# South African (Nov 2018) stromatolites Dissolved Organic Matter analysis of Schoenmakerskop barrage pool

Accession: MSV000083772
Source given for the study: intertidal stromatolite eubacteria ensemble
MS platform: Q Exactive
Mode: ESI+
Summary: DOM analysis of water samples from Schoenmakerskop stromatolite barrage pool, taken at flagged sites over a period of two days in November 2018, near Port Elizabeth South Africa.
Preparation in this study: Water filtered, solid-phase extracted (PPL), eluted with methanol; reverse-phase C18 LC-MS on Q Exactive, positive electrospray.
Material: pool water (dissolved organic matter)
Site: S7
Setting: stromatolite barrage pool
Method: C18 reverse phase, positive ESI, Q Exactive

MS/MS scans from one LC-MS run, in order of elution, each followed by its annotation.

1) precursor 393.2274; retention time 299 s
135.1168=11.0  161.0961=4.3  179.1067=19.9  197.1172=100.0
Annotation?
Ion formula C22H33O6+; adduct and structure open. (p = 1.00).
Fragment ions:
  135.1168: C10H15+
  161.0961: C11H13O+
  179.1067: C11H15O2+
  197.1172: C11H17O3+

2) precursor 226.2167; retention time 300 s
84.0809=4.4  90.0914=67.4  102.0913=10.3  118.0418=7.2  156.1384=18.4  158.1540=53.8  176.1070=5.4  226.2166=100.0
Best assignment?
Ion formula C14H28NO+; adduct and structure open. (p = 0.99).
Fragment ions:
  84.0809: C5H10N+
  90.0914: C4H12NO+
  102.0913: C5H12NO+
  156.1384: C9H18NO+ loss of C5H10
  158.1540: C9H20NO+ loss of C5H8
  226.2166: C14H28NO+ precursor

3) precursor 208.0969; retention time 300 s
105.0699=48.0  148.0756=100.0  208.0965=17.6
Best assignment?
Likely formula C11H13NO3 ([M+H]+, ion C11H14NO3+). (p = 0.91).
Fragment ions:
  105.0699: C8H9+
  148.0756: C9H10NO+ loss of C2H4O2
  208.0965: C11H14NO3+ precursor
Candidates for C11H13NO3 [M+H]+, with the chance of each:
  22% methyl 2-oxo-2-(2-phenylethylamino)acetate, COC(=O)C(=O)NCCc1ccccc1
  14% 3-oxo-3-(2-phenylethylamino)propanoic acid, O=C(O)CC(=O)NCCc1ccccc1 (in silico)
  64% not listed

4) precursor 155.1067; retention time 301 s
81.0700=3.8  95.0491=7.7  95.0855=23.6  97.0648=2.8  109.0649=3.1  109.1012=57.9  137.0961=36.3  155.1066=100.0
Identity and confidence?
Likely formula C9H14O2 ([M+H]+, ion C9H15O2+). (p = 0.96).
Fragment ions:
  81.0700: C6H9+ loss of C3H6O2
  95.0491: C6H7O+ loss of C3H8O
  95.0855: C7H11+ loss of C2H4O2
  97.0648: C6H9O+ loss of C3H6O
  109.0649: C7H9O+ loss of C2H6O
  109.1012: C8H13+ loss of CH2O2
  137.0961: C9H13O+ loss of H2O
  155.1066: C9H15O2+ precursor
Candidates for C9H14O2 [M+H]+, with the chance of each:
  43% 2-nonen-4-olide, CCCCCC1C=CC(=O)O1
  5% 2-butan-2-yl-2,3-dihydropyran-6-one, CCC(C)C1CC=CC(=O)O1
  3% 2-butyl-3-methyl-2H-furan-5-one, CCCCC1OC(=O)C=C1C
  49% not listed

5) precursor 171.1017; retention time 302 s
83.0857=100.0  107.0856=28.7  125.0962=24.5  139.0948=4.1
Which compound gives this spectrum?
Ion formula C9H15O3+; adduct and structure open. Likely class: Lactones. (p = 1.00).
Fragment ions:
  83.0857: C6H11+ loss of C3H4O3
  107.0856: C8H11+ loss of CH2O2 + H2O
  125.0962: C8H13O+ loss of CH2O2

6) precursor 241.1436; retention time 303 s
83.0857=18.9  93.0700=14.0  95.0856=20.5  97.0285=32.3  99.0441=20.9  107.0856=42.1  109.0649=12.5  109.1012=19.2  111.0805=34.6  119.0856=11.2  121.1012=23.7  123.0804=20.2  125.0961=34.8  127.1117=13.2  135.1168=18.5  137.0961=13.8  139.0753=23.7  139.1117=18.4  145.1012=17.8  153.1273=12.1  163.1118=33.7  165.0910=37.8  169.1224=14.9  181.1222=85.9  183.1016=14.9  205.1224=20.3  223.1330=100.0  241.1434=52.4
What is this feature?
Likely formula C13H20O4 ([M+H]+, ion C13H21O4+). (p = 0.95).
Fragment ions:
  83.0857: C6H11+
  93.0700: C7H9+
  95.0856: C7H11+
  97.0285: C5H5O2+
  99.0441: C5H7O2+
  107.0856: C8H11+
  109.0649: C7H9O+
  109.1012: C8H13+
  111.0805: C7H11O+
  119.0856: C9H11+
  125.0961: C8H13O+
  127.1117: C8H15O+
  135.1168: C10H15+
  137.0961: C9H13O+
  139.0753: C8H11O2+
  139.1117: C9H15O+
  153.1273: C10H17O+ loss of C3H4O3
  163.1118: C11H15O+ loss of C2H6O3
  165.0910: C10H13O2+ loss of C3H8O2
  169.1224: C10H17O2+ loss of C3H4O2
  181.1222: C11H17O2+ loss of C2H4O2
  183.1016: C10H15O3+ loss of C3H6O
  205.1224: C13H17O2+ loss of 2 H2O
  223.1330: C13H19O3+ loss of H2O
  241.1434: C13H21O4+ precursor

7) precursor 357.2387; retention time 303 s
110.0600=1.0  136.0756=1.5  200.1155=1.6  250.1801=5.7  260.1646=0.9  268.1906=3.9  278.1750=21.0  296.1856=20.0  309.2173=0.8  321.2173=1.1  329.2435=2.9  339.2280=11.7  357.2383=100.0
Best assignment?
Ion formula C18H33N2O5+; adduct and structure open. (p = 1.00).
Fragment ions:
  110.0600: C6H8NO+
  136.0756: C8H10NO+
  250.1801: C15H24NO2+
  260.1646: C16H22NO2+ loss of C2H11NO3
  268.1906: C15H26NO3+ loss of C3H7NO2
  278.1750: C16H24NO3+ loss of C2H9NO2
  296.1856: C16H26NO4+ loss of C2H7NO
  309.2173: C17H29N2O3+ loss of CH4O2
  321.2173: C18H29N2O3+ loss of 2 H2O
  329.2435: C17H33N2O4+ loss of CO
  339.2280: C18H31N2O4+ loss of H2O
  357.2383: C18H33N2O5+ precursor

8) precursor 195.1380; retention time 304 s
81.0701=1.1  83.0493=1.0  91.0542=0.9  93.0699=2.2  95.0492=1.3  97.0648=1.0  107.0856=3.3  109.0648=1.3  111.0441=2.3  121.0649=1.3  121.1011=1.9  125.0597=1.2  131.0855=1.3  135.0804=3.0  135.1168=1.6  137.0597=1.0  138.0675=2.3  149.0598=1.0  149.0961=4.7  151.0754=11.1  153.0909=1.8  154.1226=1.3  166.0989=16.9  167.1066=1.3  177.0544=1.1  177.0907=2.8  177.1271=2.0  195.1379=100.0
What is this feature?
Ion formula C12H19O2+; adduct and structure open. (p = 1.00).
Fragment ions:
  81.0701: C6H9+
  83.0493: C5H7O+
  91.0542: C7H7+
  93.0699: C7H9+
  95.0492: C6H7O+
  97.0648: C6H9O+ loss of C6H10O
  107.0856: C8H11+ loss of C4H8O2
  109.0648: C7H9O+ loss of C5H10O
  111.0441: C6H7O2+ loss of C6H12
  121.0649: C8H9O+ loss of C4H10O
  125.0597: C7H9O2+ loss of C5H10
  131.0855: C10H11+ loss of C2H8O2
  135.1168: C10H15+ loss of C2H4O2
  137.0597: C8H9O2+ loss of C4H10
  138.0675: C8H10O2+•
  149.0961: C10H13O+ loss of C2H6O
  151.0754: C9H11O2+ loss of C3H8
  153.0909: C9H13O2+ loss of C3H6
  166.0989: C10H14O2+•
  167.1066: C10H15O2+ loss of C2H4
  177.1271: C12H17O+ loss of H2O
  195.1379: C12H19O2+ precursor

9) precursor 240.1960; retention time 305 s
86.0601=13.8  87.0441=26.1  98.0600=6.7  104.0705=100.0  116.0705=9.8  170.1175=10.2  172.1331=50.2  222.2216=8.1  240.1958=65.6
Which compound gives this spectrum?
Best ion formula, uncertain: C14H26NO2+. (p = 0.85).
Fragment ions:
  86.0601: C4H8NO+
  87.0441: C4H7O2+
  98.0600: C5H8NO+
  104.0705: C4H10NO2+
  116.0705: C5H10NO2+
  170.1175: C9H16NO2+ loss of C5H10
  172.1331: C9H18NO2+ loss of C5H8
  240.1958: C14H26NO2+ precursor

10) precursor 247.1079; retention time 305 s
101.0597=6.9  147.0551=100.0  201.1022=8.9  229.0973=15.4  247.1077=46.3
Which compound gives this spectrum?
Likely formula C13H14N2O3 ([M+H]+, ion C13H15N2O3+). (p = 0.98).
Fragment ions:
  101.0597: C5H9O2+
  147.0551: C8H7N2O+
  201.1022: C12H13N2O+ loss of CH2O2
  229.0973: C13H13N2O2+ loss of H2O
  247.1077: C13H15N2O3+ precursor
Candidates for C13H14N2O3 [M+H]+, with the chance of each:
  6% 5-(4-oxoquinazolin-3-yl)pentanoic acid, O=C(O)CCCCn1cnc2ccccc2c1=O
  4% 2,2-dimethyl-3-(4-oxoquinazolin-3-yl)propanoic acid, CC(C)(Cn1cnc2ccccc2c1=O)C(=O)O
  90% not listed

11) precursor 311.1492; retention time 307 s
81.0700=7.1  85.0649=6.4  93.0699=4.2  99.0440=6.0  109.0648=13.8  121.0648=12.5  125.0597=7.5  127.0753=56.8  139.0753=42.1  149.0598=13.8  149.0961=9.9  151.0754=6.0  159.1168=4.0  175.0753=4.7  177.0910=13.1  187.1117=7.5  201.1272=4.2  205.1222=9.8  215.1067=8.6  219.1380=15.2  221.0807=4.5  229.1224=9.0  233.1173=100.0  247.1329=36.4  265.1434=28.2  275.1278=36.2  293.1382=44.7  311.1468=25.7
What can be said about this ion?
Likely formula C16H22O6 ([M+H]+, ion C16H23O6+). (p = 0.93).
Fragment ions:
  81.0700: C6H9+
  85.0649: C5H9O+
  93.0699: C7H9+
  99.0440: C5H7O2+
  109.0648: C7H9O+
  121.0648: C8H9O+
  125.0597: C7H9O2+
  127.0753: C7H11O2+
  139.0753: C8H11O2+
  149.0598: C9H9O2+
  149.0961: C10H13O+
  151.0754: C9H11O2+
  159.1168: C12H15+
  175.0753: C11H11O2+
  177.0910: C11H13O2+
  187.1117: C13H15O+
  201.1272: C14H17O+
  205.1222: C13H17O2+
  215.1067: C14H15O2+ loss of C2H8O4
  219.1380: C14H19O2+ loss of C2H4O4
  221.0807: C12H13O4+ loss of C4H10O2
  229.1224: C15H17O2+ loss of CH6O4
  233.1173: C14H17O3+ loss of C2H6O3
  247.1329: C15H19O3+ loss of CH2O2 + H2O
  265.1434: C15H21O4+ loss of CH2O2
  275.1278: C16H19O4+ loss of 2 H2O
  293.1382: C16H21O5+ loss of H2O
  311.1468: C16H23O6+ precursor

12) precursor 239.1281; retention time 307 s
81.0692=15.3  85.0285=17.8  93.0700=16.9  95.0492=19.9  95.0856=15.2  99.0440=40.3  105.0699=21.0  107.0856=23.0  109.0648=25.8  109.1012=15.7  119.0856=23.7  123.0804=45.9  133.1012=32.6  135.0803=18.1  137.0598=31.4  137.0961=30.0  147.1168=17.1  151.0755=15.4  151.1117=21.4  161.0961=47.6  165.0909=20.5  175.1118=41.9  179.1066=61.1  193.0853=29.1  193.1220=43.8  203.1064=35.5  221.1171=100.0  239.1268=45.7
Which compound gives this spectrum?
Ion formula C13H19O4+; adduct and structure open. (p = 1.00).
Fragment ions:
  81.0692: C6H9+
  85.0285: C4H5O2+
  93.0700: C7H9+
  95.0492: C6H7O+
  95.0856: C7H11+
  99.0440: C5H7O2+
  105.0699: C8H9+
  107.0856: C8H11+
  109.0648: C7H9O+
  109.1012: C8H13+
  119.0856: C9H11+
  137.0598: C8H9O2+
  137.0961: C9H13O+
  147.1168: C11H15+ loss of C2H4O4
  151.0755: C9H11O2+ loss of C4H8O2
  151.1117: C10H15O+ loss of C3H4O3
  161.0961: C11H13O+ loss of C2H6O3
  165.0909: C10H13O2+ loss of C3H6O2
  175.1118: C12H15O+ loss of CH2O2 + H2O
  179.1066: C11H15O2+ loss of C2H4O2
  193.0853: C11H13O3+ loss of C2H6O
  193.1220: C12H17O2+ loss of CH2O2
  203.1064: C13H15O2+ loss of 2 H2O
  221.1171: C13H17O3+ loss of H2O
  239.1268: C13H19O4+ precursor

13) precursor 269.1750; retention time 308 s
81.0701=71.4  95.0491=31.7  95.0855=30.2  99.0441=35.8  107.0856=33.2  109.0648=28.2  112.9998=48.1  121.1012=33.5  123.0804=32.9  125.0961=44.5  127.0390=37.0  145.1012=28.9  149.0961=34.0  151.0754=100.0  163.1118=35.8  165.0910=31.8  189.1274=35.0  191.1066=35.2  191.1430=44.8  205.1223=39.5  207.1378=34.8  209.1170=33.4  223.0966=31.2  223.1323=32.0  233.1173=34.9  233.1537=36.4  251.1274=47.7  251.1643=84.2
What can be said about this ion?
Ion formula C15H25O4+; adduct and structure open. (p = 0.99).
Fragment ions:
  81.0701: C6H9+
  95.0491: C6H7O+
  95.0855: C7H11+
  99.0441: C5H7O2+
  107.0856: C8H11+
  109.0648: C7H9O+
  125.0961: C8H13O+
  127.0390: C6H7O3+
  149.0961: C10H13O+
  151.0754: C9H11O2+
  163.1118: C11H15O+
  165.0910: C10H13O2+
  189.1274: C13H17O+ loss of C2H8O3
  191.1066: C12H15O2+ loss of C3H10O2
  191.1430: C13H19O+ loss of C2H6O3
  205.1223: C13H17O2+ loss of C2H8O2
  207.1378: C13H19O2+ loss of C2H6O2
  209.1170: C12H17O3+ loss of C3H8O
  223.1323: C13H19O3+ loss of C2H6O
  233.1537: C15H21O2+ loss of 2 H2O
  251.1643: C15H23O3+ loss of H2O

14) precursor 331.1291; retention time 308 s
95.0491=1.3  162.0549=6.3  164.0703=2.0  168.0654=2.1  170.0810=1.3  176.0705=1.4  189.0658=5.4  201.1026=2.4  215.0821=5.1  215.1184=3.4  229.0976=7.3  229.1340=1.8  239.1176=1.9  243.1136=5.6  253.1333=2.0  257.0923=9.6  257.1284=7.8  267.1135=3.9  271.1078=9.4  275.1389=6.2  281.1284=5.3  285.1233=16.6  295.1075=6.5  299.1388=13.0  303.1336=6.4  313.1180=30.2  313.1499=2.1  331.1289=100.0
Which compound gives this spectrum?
Ion formula C17H19N2O5+; adduct and structure open. (p = 0.99).
Fragment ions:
  95.0491: C6H7O+
  162.0549: C9H8NO2+
  164.0703: C9H10NO2+
  168.0654: C8H10NO3+
  170.0810: C8H12NO3+
  176.0705: C10H10NO2+
  189.0658: C10H9N2O2+
  201.1026: C12H13N2O+
  215.0821: C12H11N2O2+
  215.1184: C13H15N2O+
  229.0976: C13H13N2O2+
  229.1340: C14H17N2O+
  239.1176: C15H15N2O+ loss of C2H4O4
  243.1136: C14H15N2O2+ loss of C3H4O3
  253.1333: C16H17N2O+ loss of CH2O4
  257.0923: C14H13N2O3+ loss of C3H6O2
  257.1284: C15H17N2O2+ loss of C2H2O3
  267.1135: C16H15N2O2+ loss of CH2O2 + H2O
  271.1078: C15H15N2O3+ loss of C2H4O2
  275.1389: C15H19N2O3+ loss of C2O2
  285.1233: C16H17N2O3+ loss of CH2O2
  295.1075: C17H15N2O3+ loss of 2 H2O
  303.1336: C16H19N2O4+ loss of CO
  313.1180: C17H17N2O4+ loss of H2O
  331.1289: C17H19N2O5+ precursor

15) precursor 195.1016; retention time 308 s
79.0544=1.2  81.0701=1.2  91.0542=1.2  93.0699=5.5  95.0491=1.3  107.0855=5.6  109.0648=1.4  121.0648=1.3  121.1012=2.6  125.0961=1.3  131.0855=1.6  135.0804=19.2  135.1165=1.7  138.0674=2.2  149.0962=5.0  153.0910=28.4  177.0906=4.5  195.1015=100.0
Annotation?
Ion formula C11H15O3+; adduct and structure open. (p = 1.00).
Fragment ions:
  79.0544: C6H7+
  81.0701: C6H9+
  91.0542: C7H7+
  93.0699: C7H9+
  95.0491: C6H7O+
  107.0855: C8H11+ loss of C3H4O3
  109.0648: C7H9O+ loss of C4H6O2
  121.0648: C8H9O+ loss of C3H6O2
  125.0961: C8H13O+ loss of C3H2O2
  131.0855: C10H11+ loss of CH2O2 + H2O
  149.0962: C10H13O+ loss of CH2O2
  153.0910: C9H13O2+ loss of C2H2O
  177.0906: C11H13O2+ loss of H2O
  195.1015: C11H15O3+ precursor

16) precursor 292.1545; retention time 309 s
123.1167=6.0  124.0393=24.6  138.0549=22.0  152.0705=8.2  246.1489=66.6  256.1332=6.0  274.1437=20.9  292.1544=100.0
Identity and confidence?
Likely formula C16H21NO4 ([M+H]+, ion C16H22NO4+). (p = 0.98).
Fragment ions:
  123.1167: C9H15+
  124.0393: C6H6NO2+
  138.0549: C7H8NO2+
  152.0705: C8H10NO2+
  246.1489: C15H20NO2+ loss of CH2O2
  256.1332: C16H18NO2+ loss of 2 H2O
  274.1437: C16H20NO3+ loss of H2O
  292.1544: C16H22NO4+ precursor

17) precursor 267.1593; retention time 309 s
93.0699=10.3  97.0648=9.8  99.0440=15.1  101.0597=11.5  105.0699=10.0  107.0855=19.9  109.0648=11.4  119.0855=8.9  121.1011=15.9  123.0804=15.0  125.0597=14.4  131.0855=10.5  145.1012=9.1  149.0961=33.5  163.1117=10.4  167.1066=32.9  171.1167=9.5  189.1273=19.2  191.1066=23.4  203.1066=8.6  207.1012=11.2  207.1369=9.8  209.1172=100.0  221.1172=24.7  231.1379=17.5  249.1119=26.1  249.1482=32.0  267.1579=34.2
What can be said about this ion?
Ion formula C15H23O4+; adduct and structure open. (p = 1.00).
Fragment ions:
  93.0699: C7H9+
  97.0648: C6H9O+
  99.0440: C5H7O2+
  101.0597: C5H9O2+
  105.0699: C8H9+
  107.0855: C8H11+
  109.0648: C7H9O+
  119.0855: C9H11+
  125.0597: C7H9O2+
  131.0855: C10H11+
  149.0961: C10H13O+
  163.1117: C11H15O+
  167.1066: C10H15O2+
  171.1167: C13H15+ loss of C2H8O4
  189.1273: C13H17O+ loss of C2H6O3
  191.1066: C12H15O2+ loss of C3H8O2
  203.1066: C13H15O2+ loss of C2H8O2
  207.1012: C12H15O3+ loss of C3H8O
  209.1172: C12H17O3+ loss of C3H6O
  221.1172: C13H17O3+ loss of C2H6O
  231.1379: C15H19O2+ loss of 2 H2O
  249.1482: C15H21O3+ loss of H2O
  267.1579: C15H23O4+ precursor

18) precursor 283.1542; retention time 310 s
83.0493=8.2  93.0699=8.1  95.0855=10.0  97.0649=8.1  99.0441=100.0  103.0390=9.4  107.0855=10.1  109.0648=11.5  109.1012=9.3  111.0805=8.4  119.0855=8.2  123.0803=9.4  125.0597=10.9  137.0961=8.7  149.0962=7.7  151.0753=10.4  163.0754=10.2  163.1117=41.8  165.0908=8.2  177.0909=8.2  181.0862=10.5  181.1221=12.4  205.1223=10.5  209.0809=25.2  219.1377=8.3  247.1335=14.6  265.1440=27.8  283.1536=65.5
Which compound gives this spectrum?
Ion formula C15H23O5+; adduct and structure open. (p = 1.00).
Fragment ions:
  83.0493: C5H7O+
  93.0699: C7H9+
  95.0855: C7H11+
  97.0649: C6H9O+
  99.0441: C5H7O2+
  103.0390: C4H7O3+
  107.0855: C8H11+
  109.0648: C7H9O+
  109.1012: C8H13+
  111.0805: C7H11O+
  119.0855: C9H11+
  125.0597: C7H9O2+
  137.0961: C9H13O+
  149.0962: C10H13O+
  151.0753: C9H11O2+
  163.0754: C10H11O2+
  163.1117: C11H15O+
  165.0908: C10H13O2+
  177.0909: C11H13O2+
  181.0862: C10H13O3+
  181.1221: C11H17O2+
  205.1223: C13H17O2+ loss of C2H6O3
  209.0809: C11H13O4+ loss of C4H10O
  219.1377: C14H19O2+ loss of CH2O2 + H2O
  247.1335: C15H19O3+ loss of 2 H2O
  265.1440: C15H21O4+ loss of H2O
  283.1536: C15H23O5+ precursor

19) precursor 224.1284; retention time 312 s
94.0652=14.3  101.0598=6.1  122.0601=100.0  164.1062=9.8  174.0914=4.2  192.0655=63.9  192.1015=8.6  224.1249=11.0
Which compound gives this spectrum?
Ion formula C12H18NO3+; adduct and structure open. (p = 0.98).
Fragment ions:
  94.0652: C6H8N+
  101.0598: C5H9O2+
  122.0601: C7H8NO+
  164.1062: C10H14NO+ loss of C2H4O2
  174.0914: C11H12NO+ loss of CH6O2
  192.1015: C11H14NO2+ loss of CH4O

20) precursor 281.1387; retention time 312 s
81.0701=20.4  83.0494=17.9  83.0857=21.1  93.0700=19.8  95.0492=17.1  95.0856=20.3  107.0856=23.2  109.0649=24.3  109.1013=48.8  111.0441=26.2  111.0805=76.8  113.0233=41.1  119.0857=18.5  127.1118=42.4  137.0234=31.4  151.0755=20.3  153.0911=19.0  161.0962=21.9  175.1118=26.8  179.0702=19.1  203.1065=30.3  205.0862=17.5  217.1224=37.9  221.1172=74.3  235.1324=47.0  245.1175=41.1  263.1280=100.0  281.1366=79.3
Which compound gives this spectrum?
No confident match or formula.

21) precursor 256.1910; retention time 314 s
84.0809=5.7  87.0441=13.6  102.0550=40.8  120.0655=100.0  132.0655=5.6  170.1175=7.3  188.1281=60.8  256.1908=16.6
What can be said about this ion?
Ion formula C14H26NO3+; adduct and structure open. (p = 0.99).
Fragment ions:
  84.0809: C5H10N+
  87.0441: C4H7O2+
  102.0550: C4H8NO2+
  120.0655: C4H10NO3+
  132.0655: C5H10NO3+
  170.1175: C9H16NO2+ loss of C5H10O
  188.1281: C9H18NO3+ loss of C5H8
  256.1908: C14H26NO3+ precursor

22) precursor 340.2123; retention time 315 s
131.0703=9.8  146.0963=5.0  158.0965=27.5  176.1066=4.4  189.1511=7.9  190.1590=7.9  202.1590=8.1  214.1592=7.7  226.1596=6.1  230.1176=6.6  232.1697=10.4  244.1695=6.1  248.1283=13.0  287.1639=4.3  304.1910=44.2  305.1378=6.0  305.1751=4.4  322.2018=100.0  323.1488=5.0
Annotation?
Ion formula C18H30NO5+; adduct and structure open. (p = 0.99).
Fragment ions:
  131.0703: C6H11O3+
  146.0963: C10H12N+
  158.0965: C11H12N+
  176.1066: C11H14NO+
  190.1590: C13H20N+
  202.1590: C14H20N+
  214.1592: C15H20N+
  226.1596: C16H20N+
  232.1697: C15H22NO+
  244.1695: C16H22NO+ loss of C2H8O4
  287.1639: C18H23O3+ loss of 2 H2O + NH3
  304.1910: C18H26NO3+ loss of 2 H2O
  305.1751: C18H25O4+ loss of H2O + NH3
  322.2018: C18H28NO4+ loss of H2O
